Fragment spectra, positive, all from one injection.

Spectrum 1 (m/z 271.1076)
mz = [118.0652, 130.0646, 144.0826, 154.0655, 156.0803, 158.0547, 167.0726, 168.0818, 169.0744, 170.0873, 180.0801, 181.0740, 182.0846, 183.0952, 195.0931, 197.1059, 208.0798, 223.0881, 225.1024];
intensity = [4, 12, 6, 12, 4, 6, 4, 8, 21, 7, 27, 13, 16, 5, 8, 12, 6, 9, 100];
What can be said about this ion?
Ion C15H15N2O3+, likely [M+H]+ of C15H14N2O3; structure open. Confidence 0.96. Observed at 15.5 min.
Structure candidates for C15H14N2O3 [M+H]+, most likely first: 0.33 Cuscutamine, O=C(O)C1Cc2c([nH]c3ccccc23)C2CCC(=O)N12 | 0.06 O=C(O)C1c2[nH]c3ccccc3c2C2CCCN1C2=O | 0.61 none of these
Peak formulas, by exact mass: 118.0652 = C8H8N+ | 130.0646 = C9H8N+ | 154.0655 = C11H8N+ | 156.0803 = C11H10N+ | 168.0818 = C12H10N+ | 169.0744 = C8H11NO3+• | 180.0801 = C13H10N+ | 181.0740 = C9H11NO3+• | 182.0846 = C12H10N2+• | 195.0931 = C13H11N2+ | 197.1059 = C13H13N2+ | 223.0881 = C14H11N2O+ | 225.1024 = C14H13N2O+

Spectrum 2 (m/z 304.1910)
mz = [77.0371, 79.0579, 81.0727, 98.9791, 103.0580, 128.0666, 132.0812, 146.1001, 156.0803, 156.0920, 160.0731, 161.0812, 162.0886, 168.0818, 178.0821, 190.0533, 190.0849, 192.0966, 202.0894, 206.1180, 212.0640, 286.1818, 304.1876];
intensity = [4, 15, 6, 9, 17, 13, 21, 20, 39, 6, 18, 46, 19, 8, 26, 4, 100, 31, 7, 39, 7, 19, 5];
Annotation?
Composition C18H26NO3+; not identified further. Confidence 0.93. Observed at 15.6 min.
Peak formulas, by exact mass: 132.0812 = C9H10N+ | 156.0803 = C11H10N+ | 190.0849 = C11H12NO2+ | 206.1180 = C12H16NO2+ | 286.1818 = C18H24NO2+ | 304.1876 = C18H26NO3+ precursor

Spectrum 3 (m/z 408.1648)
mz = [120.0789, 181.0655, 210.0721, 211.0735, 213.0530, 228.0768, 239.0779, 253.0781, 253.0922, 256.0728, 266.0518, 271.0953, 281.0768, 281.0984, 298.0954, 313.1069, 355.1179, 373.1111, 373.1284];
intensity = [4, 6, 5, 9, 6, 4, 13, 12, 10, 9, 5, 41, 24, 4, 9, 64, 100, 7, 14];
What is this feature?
Ion C20H26NO8+, likely [M+NH4]+ of C20H22O8; structure open. Confidence 0.94. Observed at 14.9 min.
Structure candidates for C20H22O8 [M+NH4]+, most likely first: 0.12 COc1cc(CCC(=O)O)cc(-c2cc(CCC(=O)O)cc(OC)c2O)c1O | 0.88 none of these
Peak formulas, by exact mass: 181.0655 = C13H9O+ | 239.0779 = C8H15O8+ | 253.0922 = C9H17O8+ | 271.0953 = C16H15O4+ | 313.1069 = C18H17O5+ | 355.1179 = C20H19O6+ | 373.1284 = C20H21O7+

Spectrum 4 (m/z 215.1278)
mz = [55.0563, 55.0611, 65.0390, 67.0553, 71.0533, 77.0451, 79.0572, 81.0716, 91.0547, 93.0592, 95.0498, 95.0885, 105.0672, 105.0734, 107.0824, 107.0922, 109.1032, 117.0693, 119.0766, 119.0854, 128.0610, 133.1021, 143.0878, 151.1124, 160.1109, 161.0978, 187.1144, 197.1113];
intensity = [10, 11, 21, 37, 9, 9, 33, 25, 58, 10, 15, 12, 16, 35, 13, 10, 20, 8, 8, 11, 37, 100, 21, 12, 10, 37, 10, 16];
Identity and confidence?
Composition C11H19O4+; not identified further. Confidence 0.98. Observed at 14.8 min.
Peak formulas, by exact mass: 65.0390 = C5H5+ | 67.0553 = C5H7+ | 91.0547 = C7H7+ | 95.0498 = C6H7O+ | 117.0693 = C9H9+ | 119.0854 = C9H11+ | 128.0610 = C10H8+• | 133.1021 = C10H13+ | 151.1124 = C10H15O+

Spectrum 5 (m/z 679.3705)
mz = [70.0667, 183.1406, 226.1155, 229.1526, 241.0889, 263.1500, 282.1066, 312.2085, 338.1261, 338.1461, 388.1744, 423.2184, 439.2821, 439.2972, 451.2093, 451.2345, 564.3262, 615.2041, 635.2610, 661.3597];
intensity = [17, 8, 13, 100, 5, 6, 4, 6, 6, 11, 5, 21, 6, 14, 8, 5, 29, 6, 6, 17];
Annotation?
Level 4: C40H49F3N2O4 | [M+H]+. Observed at 15.2 min.
Peak formulas, by exact mass: 451.2345 = C28H30F3N2+ | 661.3597 = C40H48F3N2O3+

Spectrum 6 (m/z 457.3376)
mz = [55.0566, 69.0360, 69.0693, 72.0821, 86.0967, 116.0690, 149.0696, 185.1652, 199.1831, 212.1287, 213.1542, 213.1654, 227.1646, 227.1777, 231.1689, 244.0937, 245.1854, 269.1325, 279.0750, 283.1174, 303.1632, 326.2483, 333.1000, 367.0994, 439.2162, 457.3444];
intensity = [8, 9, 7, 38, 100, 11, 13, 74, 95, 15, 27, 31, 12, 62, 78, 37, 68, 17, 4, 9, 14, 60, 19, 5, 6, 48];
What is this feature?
Ion C23H45N4O5+, likely [M+H]+ of C23H44N4O5; structure open. Confidence 0.94. Observed at 15.2 min.
Peak formulas, by exact mass: 69.0693 = C5H9+ | 86.0967 = C5H12N+ | 185.1652 = C10H21N2O+ | 212.1287 = C11H18NO3+ | 213.1654 = C16H21+ | 227.1646 = C13H23O3+ | 231.1689 = C11H23N2O3+ | 244.0937 = C9H14N3O5+ | 245.1854 = C12H25N2O3+ | 326.2483 = C22H32NO+

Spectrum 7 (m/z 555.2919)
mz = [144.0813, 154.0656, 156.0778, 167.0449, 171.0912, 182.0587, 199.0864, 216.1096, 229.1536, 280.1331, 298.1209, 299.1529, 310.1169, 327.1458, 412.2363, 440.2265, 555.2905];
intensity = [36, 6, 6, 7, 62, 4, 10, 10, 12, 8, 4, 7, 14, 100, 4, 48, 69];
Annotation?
Ion C28H39N6O6+, likely [M+H]+ of C28H38N6O6; structure open. Confidence 0.98. Observed at 15.3 min.
Peak formulas, by exact mass: 144.0813 = C10H10N+ | 154.0656 = C11H8N+ | 167.0449 = C7H7N2O3+ | 171.0912 = C11H11N2+ | 199.0864 = C12H11N2O+ | 216.1096 = C7H14N5O3+ | 229.1536 = C11H21N2O3+ | 280.1331 = C18H18NO2+ | 299.1529 = C21H19N2+ | 327.1458 = C17H19N4O3+ | 440.2265 = C23H30N5O4+ | 555.2905 = C28H39N6O6+ precursor

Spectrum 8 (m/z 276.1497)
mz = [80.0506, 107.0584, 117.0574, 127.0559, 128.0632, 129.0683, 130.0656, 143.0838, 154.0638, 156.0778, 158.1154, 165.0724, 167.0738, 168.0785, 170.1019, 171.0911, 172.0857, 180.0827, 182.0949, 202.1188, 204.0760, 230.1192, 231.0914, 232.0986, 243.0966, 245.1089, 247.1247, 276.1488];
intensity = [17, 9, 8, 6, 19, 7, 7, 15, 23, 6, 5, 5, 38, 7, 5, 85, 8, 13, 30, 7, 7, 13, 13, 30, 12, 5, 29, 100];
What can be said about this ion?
Ion C18H18N3+, likely [M+H]+ of C18H17N3; structure open. Confidence 0.95. Observed at 15.0 min.
Peak formulas, by exact mass: 80.0506 = C5H6N+ | 128.0632 = C10H8+• | 130.0656 = C9H8N+ | 167.0738 = C12H9N+• | 171.0911 = C11H11N2+ | 172.0857 = C10H10N3+ | 231.0914 = C16H11N2+ | 232.0986 = C16H12N2+• | 245.1089 = C17H13N2+ | 247.1247 = C17H15N2+ | 276.1488 = C18H18N3+ precursor

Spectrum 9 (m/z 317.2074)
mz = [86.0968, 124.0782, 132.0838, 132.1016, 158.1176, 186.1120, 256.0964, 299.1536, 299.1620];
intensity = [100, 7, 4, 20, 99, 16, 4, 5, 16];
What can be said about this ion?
Ion C15H29N2O5+, likely [M+H]+ of C15H28N2O5; structure open. Confidence 0.97. Observed at 15.0 min.
Peak formulas, by exact mass: 86.0968 = C5H12N+ | 132.1016 = C6H14NO2+ | 158.1176 = C8H16NO2+ | 186.1120 = C9H16NO3+

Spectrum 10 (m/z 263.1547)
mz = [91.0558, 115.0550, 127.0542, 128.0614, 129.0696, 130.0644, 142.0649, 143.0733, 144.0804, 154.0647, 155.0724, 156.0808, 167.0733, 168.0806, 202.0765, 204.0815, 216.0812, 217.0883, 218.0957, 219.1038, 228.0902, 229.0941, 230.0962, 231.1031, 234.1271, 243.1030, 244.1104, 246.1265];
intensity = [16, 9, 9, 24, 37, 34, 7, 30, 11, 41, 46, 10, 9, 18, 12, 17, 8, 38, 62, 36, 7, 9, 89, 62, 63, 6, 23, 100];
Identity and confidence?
Composition C18H19N2+; not identified further. Confidence 1.00. Observed at 15.5 min.
Peak formulas, by exact mass: 115.0550 = C9H7+ | 127.0542 = C10H7+ | 128.0614 = C10H8+• | 129.0696 = C10H9+ | 130.0644 = C9H8N+ | 142.0649 = C10H8N+ | 143.0733 = C10H9N+• | 144.0804 = C10H10N+ | 154.0647 = C11H8N+ | 155.0724 = C11H9N+• | 156.0808 = C11H10N+ | 168.0806 = C12H10N+ | 202.0765 = C16H10+• | 204.0815 = C15H10N+ | 217.0883 = C16H11N+• | 218.0957 = C16H12N+ | 219.1038 = C16H13N+• | 231.1031 = C17H13N+• | 234.1271 = C17H16N+ | 246.1265 = C18H16N+

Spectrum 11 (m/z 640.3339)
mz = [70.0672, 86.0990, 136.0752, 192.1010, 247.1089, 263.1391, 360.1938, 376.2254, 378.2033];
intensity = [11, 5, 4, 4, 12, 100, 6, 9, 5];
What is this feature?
Ion C33H46N5O8+, likely [M+H]+ of C33H45N5O8; structure open. Confidence 0.95. Observed at 15.3 min.
Peak formulas, by exact mass: 136.0752 = C8H10NO+ | 192.1010 = C11H14NO2+ | 247.1089 = C13H15N2O3+ | 263.1391 = C14H19N2O3+ | 378.2033 = C19H28N3O5+

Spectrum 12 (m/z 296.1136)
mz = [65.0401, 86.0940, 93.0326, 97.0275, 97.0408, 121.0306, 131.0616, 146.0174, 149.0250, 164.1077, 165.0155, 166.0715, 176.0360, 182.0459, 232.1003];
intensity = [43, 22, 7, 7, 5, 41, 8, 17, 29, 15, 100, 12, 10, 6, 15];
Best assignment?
Unknown. Observed at 15.4 min.

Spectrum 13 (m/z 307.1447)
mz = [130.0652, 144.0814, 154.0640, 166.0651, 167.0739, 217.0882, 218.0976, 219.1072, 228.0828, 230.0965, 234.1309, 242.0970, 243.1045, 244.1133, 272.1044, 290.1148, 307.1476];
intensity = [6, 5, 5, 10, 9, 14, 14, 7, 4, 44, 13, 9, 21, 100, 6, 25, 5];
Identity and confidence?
Ion C19H19N2O2+, likely [M+H]+ of C19H18N2O2; structure open. Confidence 0.98. Observed at 14.9 min.
Structure candidates for C19H18N2O2 [M+H]+, most likely first: 0.21 O=C(O)C1Cc2c([nH]c3ccccc23)C(Cc2ccccc2)N1 | 0.03 CC1(c2ccccc2)NC(C(=O)O)Cc2c1[nH]c1ccccc21 | 0.76 none of these
Peak formulas, by exact mass: 130.0652 = C9H8N+ | 144.0814 = C10H10N+ | 154.0640 = C11H8N+ | 166.0651 = C12H8N+ | 217.0882 = C16H11N+• | 218.0976 = C16H12N+ | 230.0965 = C17H12N+ | 242.0970 = C18H12N+ | 243.1045 = C18H13N+• | 244.1133 = C18H14N+ | 307.1476 = C19H19N2O2+ precursor

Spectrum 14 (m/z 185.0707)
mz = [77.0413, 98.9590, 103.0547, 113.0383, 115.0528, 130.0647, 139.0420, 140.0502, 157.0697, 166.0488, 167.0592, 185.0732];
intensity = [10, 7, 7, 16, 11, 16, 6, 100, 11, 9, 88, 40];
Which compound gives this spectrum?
Ion C11H9N2O+, likely [M+H]+ of C11H8N2O; structure open. Confidence 1.00. Observed at 15.0 min.
Structure candidates for C11H8N2O [M+H]+, most likely first: 0.05 Oc1nccc2c1[nH]c1ccccc12 | 0.04 2,9-dihydropyrido[3,4-b]indol-3-one, O=c1cc2c(c[nH]1)[nH]c1ccccc12 | 0.03 2,5-dihydropyrido[4,3-b]indol-1-one, O=c1[nH]ccc2[nH]c3ccccc3c12 | 0.88 none of these
Peak formulas, by exact mass: 103.0547 = C8H7+ | 113.0383 = C9H5+ | 130.0647 = C9H8N+ | 140.0502 = C10H6N+ | 167.0592 = C11H7N2+

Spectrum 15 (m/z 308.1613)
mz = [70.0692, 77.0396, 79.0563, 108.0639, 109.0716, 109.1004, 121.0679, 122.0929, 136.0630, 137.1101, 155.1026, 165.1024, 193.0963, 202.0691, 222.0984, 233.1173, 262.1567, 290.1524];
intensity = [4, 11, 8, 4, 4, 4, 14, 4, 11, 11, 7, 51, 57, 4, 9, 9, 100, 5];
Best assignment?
Ion C15H22N3O4+, likely [M+H]+ of C15H21N3O4; structure open. Class: Carboxylic acids and derivatives. Confidence 0.93. Observed at 15.4 min.
Peak formulas, by exact mass: 77.0396 = C6H5+ | 109.1004 = C8H13+ | 122.0929 = C3H12N3O2+ | 136.0630 = C7H8N2O+• | 165.1024 = C9H13N2O+ | 193.0963 = C10H13N2O2+ | 233.1173 = C14H17O3+ | 262.1567 = C14H20N3O2+

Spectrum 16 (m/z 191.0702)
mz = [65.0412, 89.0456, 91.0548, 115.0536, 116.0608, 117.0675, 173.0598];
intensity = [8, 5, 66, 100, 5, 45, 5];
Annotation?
Ion C11H11O3+, likely [M+H]+ of C11H10O3; structure open. Confidence 0.91. Observed at 14.8 min.
Peak formulas, by exact mass: 91.0548 = C7H7+ | 115.0536 = C9H7+ | 173.0598 = C11H9O2+

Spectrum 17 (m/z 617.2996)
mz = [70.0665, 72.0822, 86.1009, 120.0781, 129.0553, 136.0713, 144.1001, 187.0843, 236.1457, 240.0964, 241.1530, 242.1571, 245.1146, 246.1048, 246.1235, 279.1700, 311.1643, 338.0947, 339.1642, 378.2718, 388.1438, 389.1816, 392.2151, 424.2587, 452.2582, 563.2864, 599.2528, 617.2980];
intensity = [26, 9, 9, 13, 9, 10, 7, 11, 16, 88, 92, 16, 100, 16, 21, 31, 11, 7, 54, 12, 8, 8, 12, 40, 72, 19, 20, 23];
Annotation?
Unknown. Observed at 15.0 min.

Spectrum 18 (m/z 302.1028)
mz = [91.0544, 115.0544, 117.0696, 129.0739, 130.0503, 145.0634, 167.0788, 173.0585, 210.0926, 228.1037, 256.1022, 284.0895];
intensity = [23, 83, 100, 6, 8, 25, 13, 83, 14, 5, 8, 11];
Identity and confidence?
Composition C16H16NO5+; not identified further. Confidence 0.94. Observed at 15.1 min.
Peak formulas, by exact mass: 91.0544 = C7H7+ | 115.0544 = C9H7+ | 117.0696 = C9H9+ | 130.0503 = C5H8NO3+ | 173.0585 = C11H9O2+ | 210.0926 = C14H12NO+ | 228.1037 = C14H14NO2+

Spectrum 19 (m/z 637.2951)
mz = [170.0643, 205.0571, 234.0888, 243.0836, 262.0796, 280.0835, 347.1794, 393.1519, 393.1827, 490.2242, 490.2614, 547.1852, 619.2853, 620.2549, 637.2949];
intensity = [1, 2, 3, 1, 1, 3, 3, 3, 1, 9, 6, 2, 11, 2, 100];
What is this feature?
Ion C30H42N6NaO8+, likely [M+Na]+ of C30H42N6O8; structure open. This ion alone may not settle the call. Confidence 0.90. Observed at 15.6 min.
Peak formulas, by exact mass: 619.2853 = C30H40N6NaO7+ | 637.2949 = C30H42N6NaO8+ precursor

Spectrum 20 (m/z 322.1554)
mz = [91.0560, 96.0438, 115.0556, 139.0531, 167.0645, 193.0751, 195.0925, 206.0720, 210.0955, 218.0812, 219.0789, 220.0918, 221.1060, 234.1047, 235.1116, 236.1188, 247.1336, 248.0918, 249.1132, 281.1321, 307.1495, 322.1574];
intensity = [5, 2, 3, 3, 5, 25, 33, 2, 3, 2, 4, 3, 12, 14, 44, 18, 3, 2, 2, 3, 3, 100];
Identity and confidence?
Ion C16H21FN3O3+; neutral C16H20FN3O3, RDBE 8; structure open. Observed at 14.9 min.
Peak formulas, by exact mass: 91.0560 = C4H8FO+ | 96.0438 = C5H6NO+ | 115.0556 = C6H8FO+ | 139.0531 = C11H7+ | 193.0751 = C13H9N2+ | 218.0812 = C12H12NO3+ | 221.1060 = C15H13N2+ | 234.1047 = C12H13FN3O+ | 247.1336 = C15H19O3+ | 322.1574 = C16H21FN3O3+ precursor

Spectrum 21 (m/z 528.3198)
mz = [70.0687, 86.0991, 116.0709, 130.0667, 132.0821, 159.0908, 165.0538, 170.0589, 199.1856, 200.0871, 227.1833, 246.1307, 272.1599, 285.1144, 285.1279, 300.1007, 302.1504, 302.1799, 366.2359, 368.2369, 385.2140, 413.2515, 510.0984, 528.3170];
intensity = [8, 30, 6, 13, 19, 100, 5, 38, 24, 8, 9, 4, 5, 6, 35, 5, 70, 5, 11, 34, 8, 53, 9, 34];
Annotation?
Ion C28H42N5O5+, likely [M+H]+ of C28H41N5O5; structure open. Confidence 0.95. Observed at 15.5 min.
Peak formulas, by exact mass: 116.0709 = C5H10NO2+ | 159.0908 = C10H11N2+ | 165.0538 = C9H9O3+ | 272.1599 = C12H22N3O4+ | 285.1279 = C21H17O+ | 302.1504 = C16H20N3O3+ | 528.3170 = C28H42N5O5+ precursor

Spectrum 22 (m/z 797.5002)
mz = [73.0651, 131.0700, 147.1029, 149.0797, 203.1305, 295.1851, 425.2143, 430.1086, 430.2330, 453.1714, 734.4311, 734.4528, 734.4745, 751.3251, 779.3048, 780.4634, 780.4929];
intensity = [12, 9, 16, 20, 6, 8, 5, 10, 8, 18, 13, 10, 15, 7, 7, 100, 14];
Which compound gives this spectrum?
Unassigned. Observed at 15.0 min.

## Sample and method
Source given for the study: vinegar
Acquired on: Agilent 5977B,  TripleTOF5600
Material: commercial vinegar
Project: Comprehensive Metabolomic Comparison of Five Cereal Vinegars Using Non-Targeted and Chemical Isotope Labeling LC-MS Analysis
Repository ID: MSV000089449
